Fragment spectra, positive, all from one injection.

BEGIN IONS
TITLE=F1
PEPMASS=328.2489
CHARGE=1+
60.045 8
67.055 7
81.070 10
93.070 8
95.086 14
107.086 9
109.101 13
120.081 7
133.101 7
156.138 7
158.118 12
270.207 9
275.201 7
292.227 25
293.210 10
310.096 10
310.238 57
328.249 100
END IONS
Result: The ion is C18H34NO4+. tR 214 s.
Fragment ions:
60.045 C2H6NO+
67.055 C5H7+
81.070 C6H9+
93.070 C7H9+
95.086 C7H11+
107.086 C8H11+
109.101 C8H13+
120.081 C8H10N+
156.138 C9H18NO+
158.118 C8H16NO2+
270.207 C15H28NO3+
275.201 C18H27O2+
292.227 C18H30NO2+
293.210 C18H29O3+
310.238 C18H32NO3+
328.249 precursor

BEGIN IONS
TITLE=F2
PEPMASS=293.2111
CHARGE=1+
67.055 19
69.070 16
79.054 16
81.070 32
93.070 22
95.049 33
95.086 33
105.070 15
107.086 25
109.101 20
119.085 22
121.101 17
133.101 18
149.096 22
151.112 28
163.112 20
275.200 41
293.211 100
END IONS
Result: The ion is C18H29O3+. Class: Fatty Acyls. tR 249 s.
Fragment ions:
67.055 C5H7+
69.070 C5H9+
79.054 C6H7+
81.070 C6H9+
93.070 C7H9+
95.049 C6H7O+
95.086 C7H11+
105.070 C8H9+
107.086 C8H11+
109.101 C8H13+
119.085 C9H11+
149.096 C10H13O+
151.112 C10H15O+
163.112 C11H15O+
275.200 C18H27O2+
293.211 precursor

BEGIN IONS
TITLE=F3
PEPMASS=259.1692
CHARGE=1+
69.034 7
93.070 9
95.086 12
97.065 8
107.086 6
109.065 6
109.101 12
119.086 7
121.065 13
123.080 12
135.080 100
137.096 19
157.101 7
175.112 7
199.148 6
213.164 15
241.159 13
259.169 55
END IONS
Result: The ion is C17H23O2+. tR 240 s.
Fragment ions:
69.034 C4H5O+
93.070 C7H9+
95.086 C7H11+
97.065 C6H9O+
107.086 C8H11+
109.065 C7H9O+
109.101 C8H13+
119.086 C9H11+
121.065 C8H9O+
137.096 C9H13O+
175.112 C12H15O+
199.148 C15H19+
213.164 C16H21+
241.159 C17H21O+
259.169 precursor

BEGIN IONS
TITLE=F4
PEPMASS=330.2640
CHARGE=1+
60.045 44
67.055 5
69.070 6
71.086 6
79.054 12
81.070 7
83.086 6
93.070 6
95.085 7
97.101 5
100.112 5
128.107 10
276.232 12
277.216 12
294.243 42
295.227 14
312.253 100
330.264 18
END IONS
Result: The ion is C18H36NO4+. tR 237 s.
Fragment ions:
60.045 C2H6NO+
67.055 C5H7+
69.070 C5H9+
71.086 C5H11+
79.054 C6H7+
81.070 C6H9+
83.086 C6H11+
93.070 C7H9+
95.085 C7H11+
97.101 C7H13+
100.112 C6H14N+
128.107 C7H14NO+
276.232 C18H30NO+
277.216 C18H29O2+
294.243 C18H32NO2+
295.227 C18H31O3+
312.253 C18H34NO3+
330.264 precursor

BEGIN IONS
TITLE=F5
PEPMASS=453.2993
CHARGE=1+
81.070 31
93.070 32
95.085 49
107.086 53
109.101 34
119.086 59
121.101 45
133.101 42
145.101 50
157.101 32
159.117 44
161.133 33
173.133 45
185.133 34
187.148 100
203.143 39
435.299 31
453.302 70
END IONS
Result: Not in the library, but it fragments like a known compound (CC1(C(=O)O)CCC2(C)CCC3(C)C(=C2C1)CC(=O)C1C2(C)CCC(=O)C(C)(C)C2CCC13C) offset by -16.0313 = -CH4. So [M+H]+ of C29H40O4. The link is tentative. tR 228 s.
Fragment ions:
81.070 C6H9+
93.070 C7H9+
95.085 C7H11+
107.086 C8H11+
109.101 C8H13+
119.086 C9H11+
187.148 C14H19+
453.302 precursor

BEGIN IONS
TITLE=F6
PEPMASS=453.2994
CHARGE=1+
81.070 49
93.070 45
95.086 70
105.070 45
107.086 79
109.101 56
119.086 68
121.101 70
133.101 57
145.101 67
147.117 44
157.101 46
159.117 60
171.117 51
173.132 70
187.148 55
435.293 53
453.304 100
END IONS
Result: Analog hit: a known compound | CC1(C(=O)O)CCC2(C)CCC3(C)C(=C2C1)CC(=O)C1C2(C)CCC(=O)C(C)(C)C2CCC13C | [M+H]+ | delta -16.0313 | -CH4. Formula C29H40O4, [M+H]+. The link is tentative. tR 251 s.
Fragment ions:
81.070 C6H9+
93.070 C7H9+
95.086 C7H11+
105.070 C8H9+
107.086 C8H11+
109.101 C8H13+
119.086 C9H11+
171.117 C13H15+
187.148 C14H19+
453.304 precursor

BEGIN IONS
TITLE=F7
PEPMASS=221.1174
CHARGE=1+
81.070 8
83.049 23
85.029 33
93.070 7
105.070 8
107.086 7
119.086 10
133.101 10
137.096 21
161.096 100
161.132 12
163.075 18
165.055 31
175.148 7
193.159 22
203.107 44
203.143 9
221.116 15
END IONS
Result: The ion is C13H17O3+. tR 231 s.
Fragment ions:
81.070 C6H9+
83.049 C5H7O+
85.029 C4H5O2+
93.070 C7H9+
105.070 C8H9+
107.086 C8H11+
119.086 C9H11+
137.096 C9H13O+
161.096 C11H13O+
163.075 C10H11O2+
165.055 C9H9O3+
203.107 C13H15O2+
221.116 precursor

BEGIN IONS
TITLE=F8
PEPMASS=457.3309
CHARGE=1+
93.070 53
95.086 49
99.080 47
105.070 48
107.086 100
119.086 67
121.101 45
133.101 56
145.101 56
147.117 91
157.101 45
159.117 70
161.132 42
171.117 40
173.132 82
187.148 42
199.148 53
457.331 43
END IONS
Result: The ion is C29H45O4+. tR 235 s.
Fragment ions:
93.070 C7H9+
95.086 C7H11+
99.080 C6H11O+
105.070 C8H9+
107.086 C8H11+
119.086 C9H11+
171.117 C13H15+
187.148 C14H19+
199.148 C15H19+
457.331 precursor

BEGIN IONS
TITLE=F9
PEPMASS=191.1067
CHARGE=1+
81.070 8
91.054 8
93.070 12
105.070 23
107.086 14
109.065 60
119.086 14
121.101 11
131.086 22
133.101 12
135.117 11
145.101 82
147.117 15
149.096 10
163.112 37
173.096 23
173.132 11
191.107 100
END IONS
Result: The ion is C12H15O2+. tR 213 s.
Fragment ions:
81.070 C6H9+
91.054 C7H7+
93.070 C7H9+
105.070 C8H9+
107.086 C8H11+
109.065 C7H9O+
119.086 C9H11+
149.096 C10H13O+
163.112 C11H15O+
173.096 C12H13O+
191.107 precursor

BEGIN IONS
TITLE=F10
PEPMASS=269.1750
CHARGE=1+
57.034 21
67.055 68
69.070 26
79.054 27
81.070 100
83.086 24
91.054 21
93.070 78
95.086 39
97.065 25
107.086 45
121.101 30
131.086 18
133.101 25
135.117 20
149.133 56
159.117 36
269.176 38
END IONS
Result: The ion is C15H25O4+. tR 249 s.
Fragment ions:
57.034 C3H5O+
67.055 C5H7+
69.070 C5H9+
79.054 C6H7+
81.070 C6H9+
83.086 C6H11+
91.054 C7H7+
93.070 C7H9+
95.086 C7H11+
97.065 C6H9O+
107.086 C8H11+
149.133 C11H17+
269.176 precursor

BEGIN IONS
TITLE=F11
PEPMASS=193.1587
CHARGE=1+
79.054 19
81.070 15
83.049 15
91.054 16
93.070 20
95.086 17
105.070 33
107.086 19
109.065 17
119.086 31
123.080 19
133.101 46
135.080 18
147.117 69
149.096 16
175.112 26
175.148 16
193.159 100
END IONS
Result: The ion is C13H21O+. tR 227 s.
Fragment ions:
79.054 C6H7+
81.070 C6H9+
83.049 C5H7O+
91.054 C7H7+
93.070 C7H9+
95.086 C7H11+
105.070 C8H9+
107.086 C8H11+
109.065 C7H9O+
119.086 C9H11+
149.096 C10H13O+
175.148 C13H19+
193.159 precursor

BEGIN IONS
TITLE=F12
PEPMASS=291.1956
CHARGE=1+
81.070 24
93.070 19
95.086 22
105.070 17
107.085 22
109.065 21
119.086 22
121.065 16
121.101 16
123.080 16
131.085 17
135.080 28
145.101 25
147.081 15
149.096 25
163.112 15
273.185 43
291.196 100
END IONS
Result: The ion is C18H27O3+. tR 215 s.
Fragment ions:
81.070 C6H9+
93.070 C7H9+
95.086 C7H11+
105.070 C8H9+
107.085 C8H11+
109.065 C7H9O+
119.086 C9H11+
121.065 C8H9O+
147.081 C10H11O+
149.096 C10H13O+
163.112 C11H15O+
273.185 C18H25O2+
291.196 precursor

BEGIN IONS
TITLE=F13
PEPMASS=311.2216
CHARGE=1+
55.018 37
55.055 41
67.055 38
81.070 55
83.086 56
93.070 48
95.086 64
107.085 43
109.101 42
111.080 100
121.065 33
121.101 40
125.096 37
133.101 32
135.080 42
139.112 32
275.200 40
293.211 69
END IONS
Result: The ion is C18H31O4+. Class: Fatty Acyls. tR 250 s.
Fragment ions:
55.018 C3H3O+
55.055 C4H7+
67.055 C5H7+
81.070 C6H9+
83.086 C6H11+
93.070 C7H9+
95.086 C7H11+
107.085 C8H11+
109.101 C8H13+
111.080 C7H11O+
121.065 C8H9O+
125.096 C8H13O+
139.112 C9H15O+
275.200 C18H27O2+
293.211 C18H29O3+

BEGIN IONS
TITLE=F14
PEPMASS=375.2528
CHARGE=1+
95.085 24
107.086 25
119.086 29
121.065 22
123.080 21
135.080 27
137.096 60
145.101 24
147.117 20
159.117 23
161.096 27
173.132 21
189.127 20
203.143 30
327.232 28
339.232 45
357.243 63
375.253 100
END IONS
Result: Likely formula C23H34O4 ([M+H]+, ion C23H35O4+). tR 252 s.
Fragment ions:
95.085 C7H11+
107.086 C8H11+
119.086 C9H11+
121.065 C8H9O+
137.096 C9H13O+
161.096 C11H13O+
189.127 C13H17O+
203.143 C14H19O+
327.232 C22H31O2+
339.232 C23H31O2+
357.243 C23H33O3+
375.253 precursor

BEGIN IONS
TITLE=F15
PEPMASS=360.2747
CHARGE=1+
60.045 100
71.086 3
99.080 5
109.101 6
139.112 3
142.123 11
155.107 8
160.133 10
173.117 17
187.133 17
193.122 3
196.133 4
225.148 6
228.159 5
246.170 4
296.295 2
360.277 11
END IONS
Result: Likely formula C19H37NO5 ([M+H]+, ion C19H38NO5+). tR 260 s.
Fragment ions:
60.045 C2H6NO+
99.080 C6H11O+
109.101 C8H13+
142.123 C8H16NO+
155.107 C9H15O2+
160.133 C8H18NO2+
187.133 C10H19O3+
196.133 C11H18NO2+
228.159 C12H22NO3+
246.170 C12H24NO4+
360.277 precursor

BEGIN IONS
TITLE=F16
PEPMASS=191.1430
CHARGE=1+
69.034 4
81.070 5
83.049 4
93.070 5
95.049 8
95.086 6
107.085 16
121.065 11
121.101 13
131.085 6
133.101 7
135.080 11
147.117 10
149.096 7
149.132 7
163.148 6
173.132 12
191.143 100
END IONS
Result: The ion is C13H19O+. tR 234 s.
Fragment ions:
69.034 C4H5O+
81.070 C6H9+
83.049 C5H7O+
93.070 C7H9+
95.049 C6H7O+
95.086 C7H11+
107.085 C8H11+
121.065 C8H9O+
149.096 C10H13O+
149.132 C11H17+
163.148 C12H19+
191.143 precursor

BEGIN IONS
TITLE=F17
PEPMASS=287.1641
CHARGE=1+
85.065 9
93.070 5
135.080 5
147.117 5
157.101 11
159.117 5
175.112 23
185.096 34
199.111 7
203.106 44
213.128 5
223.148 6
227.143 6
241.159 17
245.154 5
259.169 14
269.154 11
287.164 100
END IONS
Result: The ion is C18H23O3+. tR 251 s.
Fragment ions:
85.065 C5H9O+
93.070 C7H9+
175.112 C12H15O+
185.096 C13H13O+
199.111 C14H15O+
203.106 C13H15O2+
213.128 C15H17O+
223.148 C17H19+
227.143 C16H19O+
241.159 C17H21O+
245.154 C16H21O2+
259.169 C17H23O2+
269.154 C18H21O2+
287.164 precursor

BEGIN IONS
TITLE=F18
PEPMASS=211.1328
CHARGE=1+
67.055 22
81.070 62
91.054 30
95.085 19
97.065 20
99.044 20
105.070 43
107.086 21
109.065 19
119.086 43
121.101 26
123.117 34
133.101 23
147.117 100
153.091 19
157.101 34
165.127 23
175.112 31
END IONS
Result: The ion is C12H19O3+. tR 244 s.
Fragment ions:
67.055 C5H7+
81.070 C6H9+
91.054 C7H7+
95.085 C7H11+
97.065 C6H9O+
99.044 C5H7O2+
105.070 C8H9+
107.086 C8H11+
109.065 C7H9O+
119.086 C9H11+
153.091 C9H13O2+
165.127 C11H17O+
175.112 C12H15O+

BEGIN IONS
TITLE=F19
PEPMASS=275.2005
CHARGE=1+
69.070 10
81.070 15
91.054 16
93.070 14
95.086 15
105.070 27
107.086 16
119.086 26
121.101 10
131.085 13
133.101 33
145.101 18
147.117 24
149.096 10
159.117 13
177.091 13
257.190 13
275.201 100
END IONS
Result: The ion is C18H27O2+. tR 252 s.
Fragment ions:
69.070 C5H9+
81.070 C6H9+
91.054 C7H7+
93.070 C7H9+
95.086 C7H11+
105.070 C8H9+
107.086 C8H11+
119.086 C9H11+
149.096 C10H13O+
177.091 C11H13O2+
257.190 C18H25O+
275.201 precursor

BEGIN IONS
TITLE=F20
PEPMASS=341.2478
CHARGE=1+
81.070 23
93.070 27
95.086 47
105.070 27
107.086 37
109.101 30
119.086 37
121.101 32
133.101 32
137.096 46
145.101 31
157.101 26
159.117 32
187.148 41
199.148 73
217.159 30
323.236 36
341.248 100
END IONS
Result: The ion is C23H33O2+. tR 241 s.
Fragment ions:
81.070 C6H9+
93.070 C7H9+
95.086 C7H11+
105.070 C8H9+
107.086 C8H11+
109.101 C8H13+
119.086 C9H11+
137.096 C9H13O+
187.148 C14H19+
199.148 C15H19+
217.159 C15H21O+
323.236 C23H31O+
341.248 precursor

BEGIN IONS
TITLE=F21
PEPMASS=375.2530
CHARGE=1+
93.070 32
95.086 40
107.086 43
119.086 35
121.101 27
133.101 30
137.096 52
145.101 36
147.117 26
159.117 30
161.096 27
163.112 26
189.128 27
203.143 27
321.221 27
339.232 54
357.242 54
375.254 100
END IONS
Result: Likely formula C23H34O4 ([M+H]+, ion C23H35O4+). tR 230 s.
Fragment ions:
93.070 C7H9+
95.086 C7H11+
107.086 C8H11+
119.086 C9H11+
137.096 C9H13O+
161.096 C11H13O+
163.112 C11H15O+
189.128 C13H17O+
203.143 C14H19O+
321.221 C23H29O+
339.232 C23H31O2+
357.242 C23H33O3+
375.254 precursor

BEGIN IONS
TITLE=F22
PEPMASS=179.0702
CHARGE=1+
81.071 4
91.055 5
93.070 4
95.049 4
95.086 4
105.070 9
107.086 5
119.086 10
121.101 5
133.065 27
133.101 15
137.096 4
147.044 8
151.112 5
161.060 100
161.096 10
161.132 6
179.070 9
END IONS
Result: Likely formula C10H10O3 ([M+H]+, ion C10H11O3+). tR 236 s.
Fragment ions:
91.055 C7H7+
93.070 C7H9+
95.049 C6H7O+
105.070 C8H9+
107.086 C8H11+
133.065 C9H9O+
147.044 C9H7O2+
161.060 C10H9O2+
179.070 precursor

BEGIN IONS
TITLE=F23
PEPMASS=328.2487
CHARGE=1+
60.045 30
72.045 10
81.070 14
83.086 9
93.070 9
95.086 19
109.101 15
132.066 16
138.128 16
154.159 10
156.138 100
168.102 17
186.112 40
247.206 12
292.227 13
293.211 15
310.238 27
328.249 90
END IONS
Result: Likely formula C18H33NO4 ([M+H]+, ion C18H34NO4+). tR 261 s.
Fragment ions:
60.045 C2H6NO+
72.045 C3H6NO+
81.070 C6H9+
83.086 C6H11+
93.070 C7H9+
95.086 C7H11+
109.101 C8H13+
132.066 C5H10NO3+
138.128 C9H16N+
154.159 C10H20N+
156.138 C9H18NO+
168.102 C9H14NO2+
186.112 C9H16NO3+
247.206 C17H27O+
292.227 C18H30NO2+
293.211 C18H29O3+
310.238 C18H32NO3+
328.249 precursor

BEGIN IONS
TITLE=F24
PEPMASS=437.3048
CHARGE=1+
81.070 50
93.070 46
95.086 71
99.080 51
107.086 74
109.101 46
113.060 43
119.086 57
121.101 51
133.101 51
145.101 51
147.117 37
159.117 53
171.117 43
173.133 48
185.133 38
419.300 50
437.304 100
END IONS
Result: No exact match. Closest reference: enoxolone, CC1(C(=O)O)CCC2(C)CCC3(C)C(=CC(=O)C4C5(C)CCC(O)C(C)(C)C5CCC43C)C2C1 ([M+H-H2O]+ 453.3363), shifted by -16.0313 (-CH4). That gives C29H41O3+. The scaffold is a hypothesis. tR 239 s.
Fragment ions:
81.070 C6H9+
93.070 C7H9+
95.086 C7H11+
107.086 C8H11+
109.101 C8H13+
119.086 C9H11+
171.117 C13H15+
185.133 C14H17+
437.304 precursor

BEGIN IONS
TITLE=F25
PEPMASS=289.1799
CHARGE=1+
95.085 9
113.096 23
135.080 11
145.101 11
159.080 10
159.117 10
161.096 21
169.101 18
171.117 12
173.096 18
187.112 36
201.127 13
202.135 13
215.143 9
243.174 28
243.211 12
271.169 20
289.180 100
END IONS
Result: The ion is C18H25O3+. tR 247 s.
Fragment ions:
95.085 C7H11+
113.096 C7H13O+
159.080 C11H11O+
161.096 C11H13O+
169.101 C13H13+
171.117 C13H15+
173.096 C12H13O+
187.112 C13H15O+
201.127 C14H17O+
202.135 C14H18O+•
215.143 C15H19O+
243.174 C17H23O+
271.169 C18H23O2+
289.180 precursor

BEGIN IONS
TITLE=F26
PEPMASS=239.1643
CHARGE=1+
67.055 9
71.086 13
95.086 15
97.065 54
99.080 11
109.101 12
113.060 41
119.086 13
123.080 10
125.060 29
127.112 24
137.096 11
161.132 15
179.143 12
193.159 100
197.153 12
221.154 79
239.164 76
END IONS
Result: The ion is C14H23O3+. tR 225 s.
Fragment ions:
67.055 C5H7+
71.086 C5H11+
95.086 C7H11+
97.065 C6H9O+
99.080 C6H11O+
109.101 C8H13+
113.060 C6H9O2+
119.086 C9H11+
125.060 C7H9O2+
127.112 C8H15O+
137.096 C9H13O+
179.143 C12H19O+
193.159 C13H21O+
197.153 C12H21O2+
221.154 C14H21O2+
239.164 precursor
Candidates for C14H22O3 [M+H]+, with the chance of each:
7% 3,4-Dimethyl-5-pentyl-2-furanpropanoic acid, CCCCCc1oc(CCC(=O)O)c(C)c1C
93% other

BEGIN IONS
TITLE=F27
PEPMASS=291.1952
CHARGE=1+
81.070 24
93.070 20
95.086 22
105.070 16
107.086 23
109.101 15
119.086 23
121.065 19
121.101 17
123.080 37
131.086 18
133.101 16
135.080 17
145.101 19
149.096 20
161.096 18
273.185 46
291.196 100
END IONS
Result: The ion is C18H27O3+. tR 241 s.
Fragment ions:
81.070 C6H9+
93.070 C7H9+
95.086 C7H11+
105.070 C8H9+
107.086 C8H11+
109.101 C8H13+
119.086 C9H11+
121.065 C8H9O+
149.096 C10H13O+
161.096 C11H13O+
273.185 C18H25O2+
291.196 precursor

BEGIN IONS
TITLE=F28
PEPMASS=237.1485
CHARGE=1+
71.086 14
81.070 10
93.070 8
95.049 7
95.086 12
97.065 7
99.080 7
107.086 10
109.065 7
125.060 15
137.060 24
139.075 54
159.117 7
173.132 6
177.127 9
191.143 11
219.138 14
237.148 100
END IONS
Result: The ion is C14H21O3+. tR 243 s.
Fragment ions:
71.086 C5H11+
81.070 C6H9+
93.070 C7H9+
95.049 C6H7O+
95.086 C7H11+
97.065 C6H9O+
99.080 C6H11O+
107.086 C8H11+
109.065 C7H9O+
125.060 C7H9O2+
137.060 C8H9O2+
139.075 C8H11O2+
177.127 C12H17O+
191.143 C13H19O+
219.138 C14H19O2+
237.148 precursor

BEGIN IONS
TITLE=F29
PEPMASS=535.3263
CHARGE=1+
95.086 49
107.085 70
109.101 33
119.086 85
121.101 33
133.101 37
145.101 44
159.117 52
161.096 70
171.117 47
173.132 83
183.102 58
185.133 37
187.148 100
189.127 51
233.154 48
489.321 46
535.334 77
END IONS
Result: Unknown. tR 217 s.

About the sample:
Source given for the study: environmental samples
Mass spectrometer: Q Exactive
Method: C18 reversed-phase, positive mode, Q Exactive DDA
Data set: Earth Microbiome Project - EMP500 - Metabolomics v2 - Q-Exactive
